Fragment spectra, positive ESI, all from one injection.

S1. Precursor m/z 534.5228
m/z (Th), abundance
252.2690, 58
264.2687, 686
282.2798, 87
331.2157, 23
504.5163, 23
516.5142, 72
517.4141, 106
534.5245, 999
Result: Ion formula C35H68NO2+; adduct and structure open. Class: Sphingolipids. Confidence 1.00. RT = 436 s.
Annotated peaks: 534.5245 C35H68NO2+ precursor; 516.5142 C35H66NO+ loss of H2O; 282.2798 C18H36NO+; 264.2687 C18H34N+; 252.2690 C17H34N+

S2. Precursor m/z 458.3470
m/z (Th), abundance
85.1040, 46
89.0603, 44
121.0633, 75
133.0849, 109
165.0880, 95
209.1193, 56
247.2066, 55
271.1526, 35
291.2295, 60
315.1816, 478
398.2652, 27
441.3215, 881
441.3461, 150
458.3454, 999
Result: Likely formula C25H44O6 ([M+NH4]+, ion C25H48NO6+). Class: Benzene and substituted derivatives. Confidence 0.99. RT = 95 s.
Annotated peaks: 458.3454 C25H48NO6+ precursor; 441.3215 C25H45O6+ loss of NH3; 315.1816 C16H27O6+ loss of C9H21N; 271.1526 C14H23O5+ loss of C11H25NO; 247.2066 C17H27O+
Structure candidates for C25H44O6 [M+NH4]+, most likely first: 0.50 CCCCCCC(C)(C)c1ccc(OCCOCCOCCOCCOCCO)cc1; 0.06 CCCCCCCCCc1ccc(OCCOCCOCCOCCOCCO)cc1; 0.04 CCC(C)CCC(CC)c1ccc(OCCOCCOCCOCCOCCO)cc1; 0.04 CCCCCC(C)(CC)c1ccc(OCCOCCOCCOCCOCCO)cc1; 0.36 not listed

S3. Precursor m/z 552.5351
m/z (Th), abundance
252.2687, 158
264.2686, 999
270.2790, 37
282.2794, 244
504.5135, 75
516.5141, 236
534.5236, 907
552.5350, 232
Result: Fragments are those of a ceramide. Mass fits Cer 18:1;O2/17:0, C35H69NO3, as [M+H]+. RT = 434 s.
Annotated peaks: 552.5350 C35H70NO3+ precursor; 534.5236 C35H68NO2+ loss of H2O; 516.5141 C35H66NO+ loss of 2 H2O; 504.5135 C34H66NO+ loss of CH4O2; 282.2794 C18H36NO+; 264.2686 C18H34N+; 252.2687 C17H34N+

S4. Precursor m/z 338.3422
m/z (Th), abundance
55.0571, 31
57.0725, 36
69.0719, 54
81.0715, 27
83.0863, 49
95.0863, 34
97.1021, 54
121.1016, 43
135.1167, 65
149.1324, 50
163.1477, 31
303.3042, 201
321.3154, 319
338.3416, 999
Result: Ion formula C22H44NO+; adduct and structure open. Class: Fatty Acyls. Confidence 1.00. RT = 271 s.
Annotated peaks: 338.3416 C22H44NO+ precursor; 321.3154 C22H41O+ loss of NH3; 303.3042 C22H39+ loss of H2O + NH3; 163.1477 C12H19+ loss of C10H25NO; 149.1324 C11H17+ loss of C11H27NO; 135.1167 C10H15+; 121.1016 C9H13+; 97.1021 C7H13+; 95.0863 C7H11+; 83.0863 C6H11+

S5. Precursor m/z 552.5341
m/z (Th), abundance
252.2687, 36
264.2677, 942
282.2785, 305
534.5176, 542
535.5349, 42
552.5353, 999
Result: Lipid: Cer 18:1;O2/17:0 (C35H69NO3, [M+H]+). RT = 473 s.
Annotated peaks: 552.5353 C35H70NO3+ precursor; 282.2785 C18H36NO+; 264.2677 C18H34N+

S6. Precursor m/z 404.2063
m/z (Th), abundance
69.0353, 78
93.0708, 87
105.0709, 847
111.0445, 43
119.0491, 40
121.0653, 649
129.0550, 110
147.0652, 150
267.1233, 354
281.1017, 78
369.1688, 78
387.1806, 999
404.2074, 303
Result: Likely formula C22H26O6 ([M+NH4]+, ion C22H30NO6+). Confidence 0.99. RT = 28 s.
Annotated peaks: 404.2074 C22H30NO6+ precursor; 387.1806 C22H27O6+ loss of NH3; 369.1688 C22H25O5+ loss of H2O + NH3; 281.1017 C14H17O6+ loss of C8H13N; 267.1233 C14H19O5+ loss of C8H11NO; 147.0652 C6H11O4+; 129.0550 C6H9O3+; 121.0653 C8H9O+; 111.0445 C6H7O2+; 93.0708 C7H9+
Structure candidates for C22H26O6 [M+NH4]+, most likely first: 0.47 Cc1ccc(C2OC3COC(c4ccc(C)cc4)OC3C(C(O)CO)O2)cc1; 0.06 Cc1cccc(C2OC3COC(c4cccc(C)c4)OC3C(C(O)CO)O2)c1; 0.05 Cc1ccccc1C1OC2COC(c3ccccc3C)OC2C(C(O)CO)O1; 0.04 Cc1ccc(C2OCC(C3OC(c4ccc(C)cc4)OC3C(O)CO)O2)cc1; 0.38 not listed

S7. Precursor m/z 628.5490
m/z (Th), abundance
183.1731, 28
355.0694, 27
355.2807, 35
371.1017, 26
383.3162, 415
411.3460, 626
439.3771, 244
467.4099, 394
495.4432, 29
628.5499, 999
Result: [M+NH4]+ of TG 34:0, C37H70O6 (rule-based lipid annotation). RT = 498 s.
Annotated peaks: 628.5499 C37H74NO6+ precursor; 467.4099 C29H55O4+ loss of C8H19NO2; 439.3771 C27H51O4+ loss of C10H23NO2; 411.3460 C25H47O4+; 383.3162 C23H43O4+

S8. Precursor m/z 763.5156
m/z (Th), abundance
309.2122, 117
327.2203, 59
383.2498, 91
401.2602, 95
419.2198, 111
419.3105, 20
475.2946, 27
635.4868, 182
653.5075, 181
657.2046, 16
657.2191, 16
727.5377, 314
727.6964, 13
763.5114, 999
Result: Unassigned. RT = 197 s

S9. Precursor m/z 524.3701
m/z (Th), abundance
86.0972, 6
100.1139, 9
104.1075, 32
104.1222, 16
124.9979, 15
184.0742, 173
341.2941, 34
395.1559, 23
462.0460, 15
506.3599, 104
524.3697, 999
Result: [M+H]+ of LPC 18:0, C26H54NO7P (rule-based lipid annotation). RT = 146 s.
Annotated peaks: 524.3697 C26H55NO7P+ precursor; 506.3599 C26H53NO6P+ loss of H2O; 184.0742 C5H15NO4P+; 104.1075 C5H14NO+

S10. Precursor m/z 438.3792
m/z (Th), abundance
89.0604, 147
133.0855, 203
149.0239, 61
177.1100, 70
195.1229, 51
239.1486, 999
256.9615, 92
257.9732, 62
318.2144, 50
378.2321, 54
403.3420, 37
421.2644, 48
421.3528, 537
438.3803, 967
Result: Likely formula C23H48O6 ([M+NH4]+, ion C23H52NO6+). Class: Organooxygen compounds. Confidence 0.95. RT = 137 s.
Annotated peaks: 438.3803 C23H52NO6+ precursor; 421.3528 C23H49O6+ loss of NH3; 239.1486 C10H23O6+ loss of C13H29N; 195.1229 C8H19O5+
Structure candidates for C23H48O6 [M+NH4]+, most likely first: 0.20 2-[2-[2-[2-(2-tridecoxyethoxy)ethoxy]ethoxy]ethoxy]ethanol, CCCCCCCCCCCCCOCCOCCOCCOCCOCCO; 0.08 CCCCCCCCCCCC(C)OCCOCCOCCOCCOCCO (in silico); 0.03 CC(C)CC(C)CCCC(C)CCOCCOCCOCCOCCOCCO; 0.69 not listed

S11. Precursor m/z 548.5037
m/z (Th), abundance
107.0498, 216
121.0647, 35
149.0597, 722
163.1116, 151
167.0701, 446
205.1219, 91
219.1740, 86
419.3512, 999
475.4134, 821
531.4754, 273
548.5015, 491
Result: Ion formula C35H66NO3+; adduct and structure open. Class: Fatty Acyls. Confidence 1.00. RT = 490 s.
Annotated peaks: 548.5015 C35H66NO3+ precursor; 531.4754 C35H63O3+ loss of NH3; 475.4134 C31H55O3+ loss of C4H11N; 419.3512 C27H47O3+ loss of C8H19N; 219.1740 C15H23O+; 205.1219 C13H17O2+; 167.0701 C9H11O3+; 163.1116 C11H15O+; 149.0597 C9H9O2+; 107.0498 C7H7O+

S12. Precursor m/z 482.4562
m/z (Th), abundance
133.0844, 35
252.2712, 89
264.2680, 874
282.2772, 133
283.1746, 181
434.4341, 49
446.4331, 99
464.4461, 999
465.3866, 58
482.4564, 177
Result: [M+H]+ of Cer 18:1;O2/12:0, C30H59NO3 (rule-based lipid annotation). RT = 333 s.
Annotated peaks: 482.4564 C30H60NO3+ precursor; 464.4461 C30H58NO2+ loss of H2O; 446.4331 C30H56NO+ loss of 2 H2O; 434.4341 C29H56NO+ loss of CH4O2; 264.2680 C18H34N+

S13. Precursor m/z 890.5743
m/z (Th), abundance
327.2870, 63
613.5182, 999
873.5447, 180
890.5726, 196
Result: Likely formula C46H81O13P ([M+NH4]+, ion C46H85NO13P+). Class: Glycerophospholipids. Confidence 0.99. RT = 343 s.
Annotated peaks: 890.5726 C46H85NO13P+ precursor; 873.5447 C46H82O13P+ loss of NH3; 613.5182 C40H69O4+

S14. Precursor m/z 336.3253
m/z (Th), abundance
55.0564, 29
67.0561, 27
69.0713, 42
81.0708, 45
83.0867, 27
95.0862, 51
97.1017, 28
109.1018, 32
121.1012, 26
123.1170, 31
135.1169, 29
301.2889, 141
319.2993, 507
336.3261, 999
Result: Ion formula C22H42NO+; adduct and structure open. Confidence 0.98. RT = 245 s.
Annotated peaks: 336.3261 C22H42NO+ precursor; 319.2993 C22H39O+ loss of NH3; 301.2889 C22H37+ loss of H2O + NH3; 135.1169 C10H15+; 123.1170 C9H15+; 121.1012 C9H13+; 109.1018 C8H13+; 97.1017 C7H13+; 95.0862 C7H11+; 81.0708 C6H9+

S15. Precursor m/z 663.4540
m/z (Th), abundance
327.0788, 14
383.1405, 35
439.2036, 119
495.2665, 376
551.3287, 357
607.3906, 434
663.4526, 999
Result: Neutral formula C42H63O4P ([M+H]+); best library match Tris(2,4-di-tert-butylphenyl)phosphate, SMILES P(=O)(Oc1ccc(C(C)(C)C)cc1C(C)(C)C)(Oc1ccc(C(C)(C)C)cc1C(C)(C)C)Oc1ccc(C(C)(C)C)cc1C(C)(C)C. Compound class: Organic acids and derivatives / Organic phosphoric acids and derivatives. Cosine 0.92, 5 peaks. RT = 460 s.
Annotated peaks: 663.4526 C42H64O4P+ precursor; 607.3906 C38H56O4P+ loss of C4H8; 551.3287 C34H48O4P+ loss of C8H16; 495.2665 C30H40O4P+ loss of C12H24; 439.2036 C26H32O4P+; 383.1405 C22H24O4P+

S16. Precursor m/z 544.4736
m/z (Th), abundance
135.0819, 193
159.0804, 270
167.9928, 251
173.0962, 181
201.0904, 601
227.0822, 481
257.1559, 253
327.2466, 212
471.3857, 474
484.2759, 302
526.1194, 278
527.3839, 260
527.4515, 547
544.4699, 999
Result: No annotation. RT = 523 s

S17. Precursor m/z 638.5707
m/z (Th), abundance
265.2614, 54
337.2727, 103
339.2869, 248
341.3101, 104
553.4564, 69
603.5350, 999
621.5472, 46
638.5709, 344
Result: [M+NH4]+ of DG 36:2, C39H72O5 (rule-based lipid annotation). RT = 491 s.
Annotated peaks: 638.5709 C39H76NO5+ precursor; 621.5472 C39H73O5+ loss of NH3; 603.5350 C39H71O4+ loss of H2O + NH3; 337.2727 C21H37O3+

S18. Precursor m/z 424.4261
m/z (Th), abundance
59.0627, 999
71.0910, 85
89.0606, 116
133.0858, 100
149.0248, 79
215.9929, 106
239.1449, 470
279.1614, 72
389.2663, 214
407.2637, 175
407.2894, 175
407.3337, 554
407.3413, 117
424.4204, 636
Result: No confident match or formula. RT = 328 s

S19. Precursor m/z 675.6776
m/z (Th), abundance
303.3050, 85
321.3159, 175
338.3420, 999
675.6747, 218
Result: Ion formula C44H87N2O2+; adduct and structure open. Class: Fatty Acyls. Confidence 0.98. RT = 272 s.
Annotated peaks: 675.6747 C44H87N2O2+ precursor; 338.3420 C22H44NO+; 321.3159 C22H41O+; 303.3050 C22H39+

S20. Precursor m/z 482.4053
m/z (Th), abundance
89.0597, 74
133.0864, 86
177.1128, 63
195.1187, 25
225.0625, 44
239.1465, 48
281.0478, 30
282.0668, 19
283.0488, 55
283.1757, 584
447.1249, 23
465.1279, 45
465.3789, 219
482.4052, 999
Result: Likely formula C25H52O7 ([M+NH4]+, ion C25H56NO7+). Class: Organooxygen compounds. Confidence 0.91. RT = 144 s.
Annotated peaks: 482.4052 C25H56NO7+ precursor; 465.3789 C25H53O7+ loss of NH3; 283.1757 C12H27O7+ loss of C13H29N
Structure candidates for C25H52O7 [M+NH4]+, most likely first: 0.22 CCCCCCCCCCCCCOCCOCCOCCOCCOCCOCCO; 0.10 CCCCCCCCCCCC(C)OCCOCCOCCOCCOCCOCCO (in silico); 0.68 not listed

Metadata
Run type: standard
Method: reversed phase LC-QTOF
Material: lipid standards
Project: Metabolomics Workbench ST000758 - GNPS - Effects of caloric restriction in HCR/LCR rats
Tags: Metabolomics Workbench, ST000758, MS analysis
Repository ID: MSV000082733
